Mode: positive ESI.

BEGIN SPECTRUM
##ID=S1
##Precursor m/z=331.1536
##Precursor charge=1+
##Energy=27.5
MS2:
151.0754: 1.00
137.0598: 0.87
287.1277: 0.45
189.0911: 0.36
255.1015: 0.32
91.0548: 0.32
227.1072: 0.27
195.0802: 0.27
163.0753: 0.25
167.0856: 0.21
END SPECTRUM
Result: The ion is C19H23O5+.
Assigned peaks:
  91.0548: C7H7+
  137.0598: C8H9O2+
  151.0754: C9H11O2+
  163.0753: C10H11O2+
  167.0856: C13H11+
  189.0911: C12H13O2+
  195.0802: C14H11O+
  227.1072: C15H15O2+
  255.1015: C16H15O3+ (loss of C3H8O2)
  287.1277: C17H19O4+ (loss of C2H4O)

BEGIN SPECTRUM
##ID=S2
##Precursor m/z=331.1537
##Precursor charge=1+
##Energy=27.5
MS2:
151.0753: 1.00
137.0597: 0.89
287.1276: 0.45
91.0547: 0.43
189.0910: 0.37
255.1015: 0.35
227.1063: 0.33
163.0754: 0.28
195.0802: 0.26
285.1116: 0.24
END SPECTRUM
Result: The ion is C19H23O5+.
Assigned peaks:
  91.0547: C7H7+
  137.0597: C8H9O2+
  151.0753: C9H11O2+
  163.0754: C10H11O2+
  189.0910: C12H13O2+
  195.0802: C14H11O+
  227.1063: C15H15O2+
  255.1015: C16H15O3+ (loss of C3H8O2)
  285.1116: C17H17O4+ (loss of C2H6O)
  287.1276: C17H19O4+ (loss of C2H4O)

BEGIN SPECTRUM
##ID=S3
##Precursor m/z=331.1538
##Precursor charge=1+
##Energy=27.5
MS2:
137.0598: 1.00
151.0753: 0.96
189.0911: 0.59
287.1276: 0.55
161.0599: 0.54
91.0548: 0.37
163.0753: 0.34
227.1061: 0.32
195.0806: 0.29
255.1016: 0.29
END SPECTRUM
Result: The ion is C19H23O5+.
Assigned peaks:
  91.0548: C7H7+
  137.0598: C8H9O2+
  151.0753: C9H11O2+
  161.0599: C10H9O2+
  163.0753: C10H11O2+
  189.0911: C12H13O2+
  195.0806: C14H11O+
  227.1061: C15H15O2+
  255.1016: C16H15O3+ (loss of C3H8O2)
  287.1276: C17H19O4+ (loss of C2H4O)

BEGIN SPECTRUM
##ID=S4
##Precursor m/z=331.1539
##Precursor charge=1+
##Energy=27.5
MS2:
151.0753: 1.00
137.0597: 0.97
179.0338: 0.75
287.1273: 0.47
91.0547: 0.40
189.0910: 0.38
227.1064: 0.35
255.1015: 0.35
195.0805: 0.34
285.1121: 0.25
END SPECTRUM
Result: The ion is C19H23O5+.
Assigned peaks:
  91.0547: C7H7+
  137.0597: C8H9O2+
  151.0753: C9H11O2+
  179.0338: C9H7O4+
  189.0910: C12H13O2+
  195.0805: C14H11O+
  227.1064: C15H15O2+
  255.1015: C16H15O3+ (loss of C3H8O2)
  285.1121: C17H17O4+ (loss of C2H6O)
  287.1273: C17H19O4+ (loss of C2H4O)

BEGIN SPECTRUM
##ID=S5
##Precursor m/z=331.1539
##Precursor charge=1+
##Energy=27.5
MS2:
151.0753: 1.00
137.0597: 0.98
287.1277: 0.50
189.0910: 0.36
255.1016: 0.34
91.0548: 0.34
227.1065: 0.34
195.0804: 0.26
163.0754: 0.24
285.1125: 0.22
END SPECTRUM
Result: The ion is C19H23O5+.
Assigned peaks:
  91.0548: C7H7+
  137.0597: C8H9O2+
  151.0753: C9H11O2+
  163.0754: C10H11O2+
  189.0910: C12H13O2+
  195.0804: C14H11O+
  227.1065: C15H15O2+
  255.1016: C16H15O3+ (loss of C3H8O2)
  285.1125: C17H17O4+ (loss of C2H6O)
  287.1277: C17H19O4+ (loss of C2H4O)

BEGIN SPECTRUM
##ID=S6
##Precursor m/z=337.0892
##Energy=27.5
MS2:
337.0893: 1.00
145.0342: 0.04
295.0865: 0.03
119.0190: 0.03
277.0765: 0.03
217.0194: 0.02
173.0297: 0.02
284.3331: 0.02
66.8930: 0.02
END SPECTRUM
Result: No annotation.

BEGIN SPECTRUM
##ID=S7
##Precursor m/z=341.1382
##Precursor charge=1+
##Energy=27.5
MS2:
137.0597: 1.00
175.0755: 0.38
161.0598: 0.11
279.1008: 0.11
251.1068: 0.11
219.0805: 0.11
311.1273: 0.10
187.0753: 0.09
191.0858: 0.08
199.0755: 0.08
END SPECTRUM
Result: The ion is C20H21O5+.
Assigned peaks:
  137.0597: C8H9O2+
  161.0598: C10H9O2+
  175.0755: C11H11O2+
  187.0753: C12H11O2+
  191.0858: C15H11+
  199.0755: C13H11O2+
  219.0805: C16H11O+
  251.1068: C17H15O2+ (loss of C3H6O3)
  279.1008: C18H15O3+ (loss of C2H6O2)
  311.1273: C19H19O4+ (loss of CH2O)

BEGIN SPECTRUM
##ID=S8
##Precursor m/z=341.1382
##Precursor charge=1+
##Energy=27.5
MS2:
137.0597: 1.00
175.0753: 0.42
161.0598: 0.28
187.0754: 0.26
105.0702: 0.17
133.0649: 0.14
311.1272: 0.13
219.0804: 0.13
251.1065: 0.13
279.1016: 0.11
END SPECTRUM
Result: The ion is C20H21O5+.
Assigned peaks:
  105.0702: C8H9+
  133.0649: C9H9O+
  137.0597: C8H9O2+
  161.0598: C10H9O2+
  175.0753: C11H11O2+
  187.0754: C12H11O2+
  219.0804: C16H11O+
  251.1065: C17H15O2+ (loss of C3H6O3)
  279.1016: C18H15O3+ (loss of C2H6O2)
  311.1272: C19H19O4+ (loss of CH2O)

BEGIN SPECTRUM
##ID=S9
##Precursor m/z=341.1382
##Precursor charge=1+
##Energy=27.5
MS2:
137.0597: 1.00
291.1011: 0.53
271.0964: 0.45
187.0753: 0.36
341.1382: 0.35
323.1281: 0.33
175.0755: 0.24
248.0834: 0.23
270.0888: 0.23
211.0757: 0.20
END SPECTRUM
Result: The ion is C20H21O5+.
Assigned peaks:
  137.0597: C8H9O2+
  175.0755: C11H11O2+
  187.0753: C12H11O2+
  211.0757: C14H11O2+
  248.0834: C17H12O2+•
  270.0888: C16H14O4+•
  271.0964: C16H15O4+ (loss of C4H6O)
  291.1011: C19H15O3+ (loss of CH6O2)
  323.1281: C20H19O4+ (loss of H2O)
  341.1382: C20H21O5+ precursor

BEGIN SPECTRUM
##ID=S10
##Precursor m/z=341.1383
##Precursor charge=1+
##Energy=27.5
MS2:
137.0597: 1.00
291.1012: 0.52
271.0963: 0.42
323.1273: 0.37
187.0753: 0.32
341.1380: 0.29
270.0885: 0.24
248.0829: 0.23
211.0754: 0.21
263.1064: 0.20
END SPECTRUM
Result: The ion is C20H21O5+.
Assigned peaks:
  137.0597: C8H9O2+
  187.0753: C12H11O2+
  211.0754: C14H11O2+
  248.0829: C17H12O2+•
  263.1064: C18H15O2+ (loss of C2H6O3)
  270.0885: C16H14O4+•
  271.0963: C16H15O4+ (loss of C4H6O)
  291.1012: C19H15O3+ (loss of CH6O2)
  323.1273: C20H19O4+ (loss of H2O)
  341.1380: C20H21O5+ precursor

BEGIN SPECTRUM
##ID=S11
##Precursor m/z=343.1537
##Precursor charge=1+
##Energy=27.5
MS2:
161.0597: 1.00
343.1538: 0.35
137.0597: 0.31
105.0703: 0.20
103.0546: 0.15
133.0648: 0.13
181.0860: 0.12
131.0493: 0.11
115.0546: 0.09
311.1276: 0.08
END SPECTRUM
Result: The ion is C20H23O5+.
Assigned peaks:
  103.0546: C8H7+
  105.0703: C8H9+
  115.0546: C9H7+
  131.0493: C9H7O+
  133.0648: C9H9O+
  137.0597: C8H9O2+
  161.0597: C10H9O2+
  181.0860: C10H13O3+
  311.1276: C19H19O4+ (loss of CH4O)
  343.1538: C20H23O5+ precursor

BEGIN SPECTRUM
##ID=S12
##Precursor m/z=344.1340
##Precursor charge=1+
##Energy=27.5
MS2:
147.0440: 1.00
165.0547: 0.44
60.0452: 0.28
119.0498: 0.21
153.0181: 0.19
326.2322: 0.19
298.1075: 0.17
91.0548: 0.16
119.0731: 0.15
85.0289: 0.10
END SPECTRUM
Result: The ion is C15H22NO8+.
Assigned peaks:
  85.0289: C4H5O2+
  91.0548: C7H7+
  119.0498: C8H7O+
  147.0440: C9H7O2+
  153.0181: C7H5O4+
  165.0547: C9H9O3+

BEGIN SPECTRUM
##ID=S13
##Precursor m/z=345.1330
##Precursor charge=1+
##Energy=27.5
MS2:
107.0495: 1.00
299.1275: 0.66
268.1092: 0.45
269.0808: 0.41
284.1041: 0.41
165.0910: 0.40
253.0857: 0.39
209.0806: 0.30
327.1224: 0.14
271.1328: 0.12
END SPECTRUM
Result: C19H21O6+; most likely C19H20O6 as [M+H]+. No structure assigned.
Assigned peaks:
  107.0495: C7H7O+
  165.0910: C10H13O2+
  209.0806: C11H13O4+
  253.0857: C16H13O3+ (loss of C3H8O3)
  268.1092: C17H16O3+•
  269.0808: C16H13O4+ (loss of C3H8O2)
  271.1328: C17H19O3+ (loss of C2H2O3)
  284.1041: C17H16O4+•
  299.1275: C18H19O4+ (loss of CH2O2)
  327.1224: C19H19O5+ (loss of H2O)

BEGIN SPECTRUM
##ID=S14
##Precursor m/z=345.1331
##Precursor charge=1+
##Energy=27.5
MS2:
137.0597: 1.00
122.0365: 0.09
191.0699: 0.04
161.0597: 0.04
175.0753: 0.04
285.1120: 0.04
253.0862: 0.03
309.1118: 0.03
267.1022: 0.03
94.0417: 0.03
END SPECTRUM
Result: C19H21O6+; most likely C19H20O6 as [M+H]+. No structure assigned.
Assigned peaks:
  137.0597: C8H9O2+
  191.0699: C11H11O3+

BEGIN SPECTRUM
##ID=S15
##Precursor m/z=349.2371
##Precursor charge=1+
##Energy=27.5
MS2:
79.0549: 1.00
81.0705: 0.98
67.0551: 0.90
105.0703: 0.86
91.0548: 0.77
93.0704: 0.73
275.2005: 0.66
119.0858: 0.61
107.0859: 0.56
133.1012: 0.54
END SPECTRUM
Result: The ion is C21H33O4+.
Assigned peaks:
  67.0551: C5H7+
  79.0549: C6H7+
  81.0705: C6H9+
  91.0548: C7H7+
  93.0704: C7H9+
  105.0703: C8H9+
  107.0859: C8H11+
  119.0858: C9H11+
  133.1012: C10H13+
  275.2005: C18H27O2+ (loss of C3H6O2)
Chance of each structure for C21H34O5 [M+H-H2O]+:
  CCC=CCC1C(=O)C=CC1CCCCCCCC(=O)OCC(O)CO 38%
  none of these 62%

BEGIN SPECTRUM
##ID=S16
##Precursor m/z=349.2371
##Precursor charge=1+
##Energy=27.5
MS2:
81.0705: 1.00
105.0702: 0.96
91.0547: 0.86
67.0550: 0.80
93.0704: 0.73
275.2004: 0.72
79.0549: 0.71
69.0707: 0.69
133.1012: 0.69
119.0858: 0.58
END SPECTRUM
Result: The ion is C21H33O4+.
Assigned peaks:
  67.0550: C5H7+
  69.0707: C5H9+
  79.0549: C6H7+
  81.0705: C6H9+
  91.0547: C7H7+
  93.0704: C7H9+
  105.0702: C8H9+
  119.0858: C9H11+
  133.1012: C10H13+
  275.2004: C18H27O2+ (loss of C3H6O2)
Chance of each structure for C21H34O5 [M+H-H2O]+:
  CCC=CCC1C(=O)C=CC1CCCCCCCC(=O)OCC(O)CO 38%
  none of these 62%

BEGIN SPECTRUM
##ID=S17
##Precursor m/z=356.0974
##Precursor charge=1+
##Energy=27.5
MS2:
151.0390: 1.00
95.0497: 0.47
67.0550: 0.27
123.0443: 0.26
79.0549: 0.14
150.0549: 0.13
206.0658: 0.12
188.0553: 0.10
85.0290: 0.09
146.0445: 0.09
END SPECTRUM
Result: The ion is C15H18NO9+.
Assigned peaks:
  67.0550: C5H7+
  79.0549: C6H7+
  85.0290: C4H5O2+
  95.0497: C6H7O+
  123.0443: C7H7O2+
  146.0445: C5H8NO4+
  150.0549: C8H8NO2+
  151.0390: C8H7O3+
  188.0553: C7H10NO5+
  206.0658: C7H12NO6+

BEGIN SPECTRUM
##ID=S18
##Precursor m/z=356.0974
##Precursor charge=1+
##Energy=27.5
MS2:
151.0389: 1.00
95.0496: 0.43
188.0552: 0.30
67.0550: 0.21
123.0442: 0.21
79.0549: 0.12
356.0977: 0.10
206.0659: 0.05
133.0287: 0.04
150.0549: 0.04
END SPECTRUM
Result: The ion is C15H18NO9+.
Assigned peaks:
  67.0550: C5H7+
  79.0549: C6H7+
  95.0496: C6H7O+
  123.0442: C7H7O2+
  133.0287: C8H5O2+
  150.0549: C8H8NO2+
  151.0389: C8H7O3+
  188.0552: C7H10NO5+
  206.0659: C7H12NO6+
  356.0977: C15H18NO9+ precursor

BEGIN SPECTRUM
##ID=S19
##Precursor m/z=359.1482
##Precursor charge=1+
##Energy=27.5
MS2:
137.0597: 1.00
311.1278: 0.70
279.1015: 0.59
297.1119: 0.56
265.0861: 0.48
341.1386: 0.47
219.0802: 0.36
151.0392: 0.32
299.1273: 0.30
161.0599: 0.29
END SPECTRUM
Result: The ion is C20H23O6+.
Assigned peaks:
  137.0597: C8H9O2+
  151.0392: C8H7O3+
  161.0599: C10H9O2+
  265.0861: C17H13O3+ (loss of C3H10O3)
  279.1015: C18H15O3+ (loss of C2H8O3)
  297.1119: C18H17O4+ (loss of C2H6O2)
  299.1273: C18H19O4+ (loss of C2H4O2)
  311.1278: C19H19O4+ (loss of CH4O2)
  341.1386: C20H21O5+ (loss of H2O)

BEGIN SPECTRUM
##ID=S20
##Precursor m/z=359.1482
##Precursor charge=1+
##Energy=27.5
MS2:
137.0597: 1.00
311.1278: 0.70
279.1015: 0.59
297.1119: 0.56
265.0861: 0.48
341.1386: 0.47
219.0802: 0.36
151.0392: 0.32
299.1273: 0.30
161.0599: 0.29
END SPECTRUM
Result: The ion is C20H23O6+.
Assigned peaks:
  137.0597: C8H9O2+
  151.0392: C8H7O3+
  161.0599: C10H9O2+
  265.0861: C17H13O3+ (loss of C3H10O3)
  279.1015: C18H15O3+ (loss of C2H8O3)
  297.1119: C18H17O4+ (loss of C2H6O2)
  299.1273: C18H19O4+ (loss of C2H4O2)
  311.1278: C19H19O4+ (loss of CH4O2)
  341.1386: C20H21O5+ (loss of H2O)

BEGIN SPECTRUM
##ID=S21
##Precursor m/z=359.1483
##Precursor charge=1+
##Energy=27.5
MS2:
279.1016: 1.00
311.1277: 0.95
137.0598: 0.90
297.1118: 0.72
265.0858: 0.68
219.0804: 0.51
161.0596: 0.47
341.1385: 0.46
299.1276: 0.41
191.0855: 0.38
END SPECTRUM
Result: The ion is C20H23O6+.
Assigned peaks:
  137.0598: C8H9O2+
  161.0596: C10H9O2+
  191.0855: C15H11+
  265.0858: C17H13O3+ (loss of C3H10O3)
  279.1016: C18H15O3+ (loss of C2H8O3)
  297.1118: C18H17O4+ (loss of C2H6O2)
  299.1276: C18H19O4+ (loss of C2H4O2)
  311.1277: C19H19O4+ (loss of CH4O2)
  341.1385: C20H21O5+ (loss of H2O)

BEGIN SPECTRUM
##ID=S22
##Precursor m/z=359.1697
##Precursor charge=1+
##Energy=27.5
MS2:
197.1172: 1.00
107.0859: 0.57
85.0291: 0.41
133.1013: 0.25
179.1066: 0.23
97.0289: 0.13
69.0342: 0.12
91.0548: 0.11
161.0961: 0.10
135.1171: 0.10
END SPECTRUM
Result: C17H27O8+; most likely C17H26O8 as [M+H]+. No structure assigned.
Assigned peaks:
  69.0342: C4H5O+
  85.0291: C4H5O2+
  91.0548: C7H7+
  97.0289: C5H5O2+
  107.0859: C8H11+
  133.1013: C10H13+
  135.1171: C10H15+
  161.0961: C11H13O+
  179.1066: C11H15O2+
  197.1172: C11H17O3+
Chance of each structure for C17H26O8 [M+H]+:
  CC1(C)CC(OC2OC(CO)C(O)C(O)C2O)CC2(C)OC(=O)C=C12 38%
  none of these 62%

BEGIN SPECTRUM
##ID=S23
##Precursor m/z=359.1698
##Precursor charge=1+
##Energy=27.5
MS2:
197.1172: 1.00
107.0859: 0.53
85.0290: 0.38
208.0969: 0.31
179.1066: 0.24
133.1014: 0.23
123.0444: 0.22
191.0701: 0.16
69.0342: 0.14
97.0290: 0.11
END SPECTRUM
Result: C17H27O8+; most likely C17H26O8 as [M+H]+. No structure assigned.
Assigned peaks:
  69.0342: C4H5O+
  85.0290: C4H5O2+
  97.0290: C5H5O2+
  107.0859: C8H11+
  123.0444: C7H7O2+
  133.1014: C10H13+
  179.1066: C11H15O2+
  191.0701: C11H11O3+
  197.1172: C11H17O3+
Chance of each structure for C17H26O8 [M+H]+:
  CC1(C)CC(OC2OC(CO)C(O)C(O)C2O)CC2(C)OC(=O)C=C12 38%
  none of these 62%

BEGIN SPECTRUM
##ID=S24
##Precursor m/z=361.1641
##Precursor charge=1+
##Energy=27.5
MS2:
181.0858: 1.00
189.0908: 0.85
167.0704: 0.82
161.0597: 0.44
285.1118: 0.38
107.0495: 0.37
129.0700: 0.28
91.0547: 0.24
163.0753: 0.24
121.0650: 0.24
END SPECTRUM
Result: The ion is C20H25O6+.
Assigned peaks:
  91.0547: C7H7+
  107.0495: C7H7O+
  121.0650: C8H9O+
  129.0700: C10H9+
  161.0597: C10H9O2+
  163.0753: C10H11O2+
  167.0704: C9H11O3+
  181.0858: C10H13O3+
  189.0908: C12H13O2+
  285.1118: C17H17O4+ (loss of C3H8O2)

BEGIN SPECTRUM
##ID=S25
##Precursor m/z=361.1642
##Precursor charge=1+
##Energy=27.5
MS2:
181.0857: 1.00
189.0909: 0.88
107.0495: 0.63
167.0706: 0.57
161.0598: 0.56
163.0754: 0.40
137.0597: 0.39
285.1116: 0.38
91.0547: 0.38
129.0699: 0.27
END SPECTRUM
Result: The ion is C20H25O6+.
Assigned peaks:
  91.0547: C7H7+
  107.0495: C7H7O+
  129.0699: C10H9+
  137.0597: C8H9O2+
  161.0598: C10H9O2+
  163.0754: C10H11O2+
  167.0706: C9H11O3+
  181.0857: C10H13O3+
  189.0909: C12H13O2+
  285.1116: C17H17O4+ (loss of C3H8O2)

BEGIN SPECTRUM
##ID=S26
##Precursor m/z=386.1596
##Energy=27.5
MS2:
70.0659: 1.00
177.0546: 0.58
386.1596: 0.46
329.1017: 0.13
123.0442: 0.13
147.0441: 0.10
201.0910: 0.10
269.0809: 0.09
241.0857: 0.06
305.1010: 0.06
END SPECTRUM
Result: Unassigned.

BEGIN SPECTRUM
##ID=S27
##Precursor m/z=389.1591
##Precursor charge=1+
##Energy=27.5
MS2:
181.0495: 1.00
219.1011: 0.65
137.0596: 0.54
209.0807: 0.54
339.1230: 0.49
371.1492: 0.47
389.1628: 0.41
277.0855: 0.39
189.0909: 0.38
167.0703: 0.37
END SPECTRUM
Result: C21H25O7+; most likely C21H24O7 as [M+H]+. No structure assigned. Likely class: Furanoid lignans.
Assigned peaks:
  137.0596: C8H9O2+
  167.0703: C9H11O3+
  181.0495: C9H9O4+
  189.0909: C12H13O2+
  209.0807: C11H13O4+
  219.1011: C13H15O3+
  277.0855: C18H13O3+
  339.1230: C20H19O5+ (loss of CH6O2)
  371.1492: C21H23O6+ (loss of H2O)
  389.1628: C21H25O7+ precursor
Chance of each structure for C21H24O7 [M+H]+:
  Medioresil, COc1cc(C2OCC3C(c4cc(OC)c(O)c(OC)c4)OCC23)ccc1O 12%
  COc1cc(CC2COCC2C(=O)c2cc(OC)c(O)c(OC)c2)ccc1O (in silico) 11%
  none of these 77%

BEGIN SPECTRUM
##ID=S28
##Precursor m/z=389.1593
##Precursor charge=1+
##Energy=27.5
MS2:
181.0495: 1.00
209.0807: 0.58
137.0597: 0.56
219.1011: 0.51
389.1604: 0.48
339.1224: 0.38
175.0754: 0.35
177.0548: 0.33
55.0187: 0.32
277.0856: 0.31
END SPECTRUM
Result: C21H25O7+; most likely C21H24O7 as [M+H]+. No structure assigned.
Assigned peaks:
  55.0187: C3H3O+
  137.0597: C8H9O2+
  175.0754: C11H11O2+
  177.0548: C10H9O3+
  181.0495: C9H9O4+
  209.0807: C11H13O4+
  219.1011: C13H15O3+
  277.0856: C18H13O3+
  339.1224: C20H19O5+ (loss of CH6O2)
  389.1604: C21H25O7+ precursor
Chance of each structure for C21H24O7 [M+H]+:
  Medioresil, COc1cc(C2OCC3C(c4cc(OC)c(O)c(OC)c4)OCC23)ccc1O 12%
  COc1cc(CC2COCC2C(=O)c2cc(OC)c(O)c(OC)c2)ccc1O (in silico) 11%
  none of these 77%

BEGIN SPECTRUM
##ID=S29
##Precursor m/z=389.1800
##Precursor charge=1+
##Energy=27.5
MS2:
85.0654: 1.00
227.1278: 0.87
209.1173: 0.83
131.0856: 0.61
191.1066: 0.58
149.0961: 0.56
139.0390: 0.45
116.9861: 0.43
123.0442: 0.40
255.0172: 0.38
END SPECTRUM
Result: C18H29O9+; most likely C18H28O9 as [M+H]+. No structure assigned.
Assigned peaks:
  85.0654: C5H9O+
  123.0442: C7H7O2+
  131.0856: C10H11+
  139.0390: C7H7O3+
  149.0961: C10H13O+
  191.1066: C12H15O2+
  209.1173: C12H17O3+
  227.1278: C12H19O4+
Chance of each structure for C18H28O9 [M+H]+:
  12:4+3O fatty acyl hexoside, O=C(O)CC1CCC(=O)C1CC=CCCOC1OC(CO)C(O)C(O)C1O 8%
  CC=CC(CC1C(=O)CCC1CC(=O)O)OC1OC(CO)C(O)C(O)C1O 5%
  O=C(O)CC1CCC(=O)C1CC=CCCOC1(O)C(CO)OCC(O)C1O 3%
  none of these 84%

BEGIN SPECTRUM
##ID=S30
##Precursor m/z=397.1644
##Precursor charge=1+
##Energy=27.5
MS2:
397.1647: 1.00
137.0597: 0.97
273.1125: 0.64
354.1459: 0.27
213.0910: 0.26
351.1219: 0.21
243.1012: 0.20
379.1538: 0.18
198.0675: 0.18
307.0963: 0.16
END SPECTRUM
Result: The ion is C23H25O6+.
Assigned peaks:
  137.0597: C8H9O2+
  198.0675: C13H10O2+•
  213.0910: C14H13O2+
  243.1012: C15H15O3+
  273.1125: C16H17O4+
  307.0963: C19H15O4+ (loss of C4H10O2)
  351.1219: C21H19O5+ (loss of C2H6O)
  354.1459: C21H22O5+•
  379.1538: C23H23O5+ (loss of H2O)
  397.1647: C23H25O6+ precursor

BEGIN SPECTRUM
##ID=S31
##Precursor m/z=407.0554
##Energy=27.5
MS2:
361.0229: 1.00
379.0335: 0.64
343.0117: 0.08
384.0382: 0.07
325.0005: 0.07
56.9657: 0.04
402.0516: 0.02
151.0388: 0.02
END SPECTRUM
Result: No annotation.

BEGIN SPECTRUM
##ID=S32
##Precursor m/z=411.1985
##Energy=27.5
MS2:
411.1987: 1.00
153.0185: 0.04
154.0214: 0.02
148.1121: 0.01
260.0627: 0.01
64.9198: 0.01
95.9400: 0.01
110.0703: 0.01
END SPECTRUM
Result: Unknown.

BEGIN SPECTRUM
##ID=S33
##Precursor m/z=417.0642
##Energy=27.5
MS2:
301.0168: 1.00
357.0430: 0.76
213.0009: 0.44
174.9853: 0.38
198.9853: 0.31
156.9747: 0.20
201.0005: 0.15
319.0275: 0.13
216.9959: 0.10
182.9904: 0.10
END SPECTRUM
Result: No annotation.

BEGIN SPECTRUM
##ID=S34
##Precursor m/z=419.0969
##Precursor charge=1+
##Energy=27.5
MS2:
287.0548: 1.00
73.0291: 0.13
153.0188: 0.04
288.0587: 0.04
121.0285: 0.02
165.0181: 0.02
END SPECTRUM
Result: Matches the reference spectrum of Kaempferol-3-O-arabinoside. Formula C20H18O10, ion [M+H]+, structure O=c1c(OC2OCC(O)C(O)C2O)c(-c2ccc(O)cc2)oc2cc(O)cc(O)c12. Stereochemistry is not determined.
Assigned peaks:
  73.0291: C3H5O2+
  121.0285: C7H5O2+
  153.0188: C7H5O4+
  165.0181: C8H5O4+
  287.0548: C15H11O6+

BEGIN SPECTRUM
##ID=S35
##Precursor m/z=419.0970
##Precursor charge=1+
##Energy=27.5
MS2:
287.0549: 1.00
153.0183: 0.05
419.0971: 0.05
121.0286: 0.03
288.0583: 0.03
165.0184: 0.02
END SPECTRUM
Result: Kaempferol-3-O-arabinoside, C20H18O10, [M+H]+, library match (level 2). SMILES O=c1c(OC2OCC(O)C(O)C2O)c(-c2ccc(O)cc2)oc2cc(O)cc(O)c12 Could also be Juglanin (O=c1c(OC2OC(CO)C(O)C2O)c(-c2ccc(O)cc2)oc2cc(O)cc(O)c12).
Assigned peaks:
  121.0286: C7H5O2+
  153.0183: C7H5O4+
  165.0184: C8H5O4+
  287.0549: C15H11O6+
  419.0971: C20H19O10+ precursor

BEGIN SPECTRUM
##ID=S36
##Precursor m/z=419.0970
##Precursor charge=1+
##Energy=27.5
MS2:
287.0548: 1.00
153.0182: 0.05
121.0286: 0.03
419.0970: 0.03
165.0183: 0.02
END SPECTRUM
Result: Level 2: Kaempferol-3-O-arabinoside | C20H18O10 | [M+H]+ | C1(O)C(Oc2c(-c3ccc(O)cc3)oc3cc(O)cc(O)c3c2=O)OCC(O)C1O Alternative with the same formula: Juglanin (O=c1c(OC2OC(CO)C(O)C2O)c(-c2ccc(O)cc2)oc2cc(O)cc(O)c12).
Assigned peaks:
  121.0286: C7H5O2+
  153.0182: C7H5O4+
  165.0183: C8H5O4+
  287.0548: C15H11O6+
  419.0970: C20H19O10+ precursor

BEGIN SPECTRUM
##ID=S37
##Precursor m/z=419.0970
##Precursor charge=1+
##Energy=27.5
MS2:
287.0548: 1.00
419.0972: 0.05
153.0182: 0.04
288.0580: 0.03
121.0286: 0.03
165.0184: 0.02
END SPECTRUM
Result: [M+H]+ of Kaempferol-3-O-arabinoside (C20H18O10); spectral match. O=c1c(OC2OCC(O)C(O)C2O)c(-c2ccc(O)cc2)oc2cc(O)cc(O)c12 Ambiguous: Juglanin (O=c1c(OC2OC(CO)C(O)C2O)c(-c2ccc(O)cc2)oc2cc(O)cc(O)c12) fits too.
Assigned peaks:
  121.0286: C7H5O2+
  153.0182: C7H5O4+
  165.0184: C8H5O4+
  287.0548: C15H11O6+
  419.0972: C20H19O10+ precursor

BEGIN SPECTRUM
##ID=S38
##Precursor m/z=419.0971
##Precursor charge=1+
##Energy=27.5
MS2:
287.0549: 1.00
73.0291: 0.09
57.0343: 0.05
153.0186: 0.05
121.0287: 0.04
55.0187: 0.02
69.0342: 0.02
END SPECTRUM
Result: Kaempferol-3-O-arabinoside, C20H18O10, [M+H]+, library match (level 2). SMILES c1(-c2ccc(O)cc2)oc2cc(O)cc(O)c2c(=O)c1OC1OCC(O)C(O)C1O Alternative with the same formula: Juglanin (O=c1c(OC2OC(CO)C(O)C2O)c(-c2ccc(O)cc2)oc2cc(O)cc(O)c12).
Assigned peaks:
  73.0291: C3H5O2+
  121.0287: C7H5O2+
  153.0186: C7H5O4+
  287.0549: C15H11O6+

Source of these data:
Species named by the depositors: Cheniella glauca
MS platform: Q Exactive
Title: Reference metabolome of Cheniella glauca, several tissues, redundant spectra removed
